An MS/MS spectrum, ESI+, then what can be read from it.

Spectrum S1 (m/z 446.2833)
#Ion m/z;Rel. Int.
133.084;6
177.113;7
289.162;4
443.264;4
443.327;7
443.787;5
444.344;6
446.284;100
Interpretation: No annotation. Retention time: 8.3 min.

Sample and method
Source given for the study: Homo sapiens
Instrument: maXis
Material: child mattress dust
Health: asthma
Data set: Mattress Dust
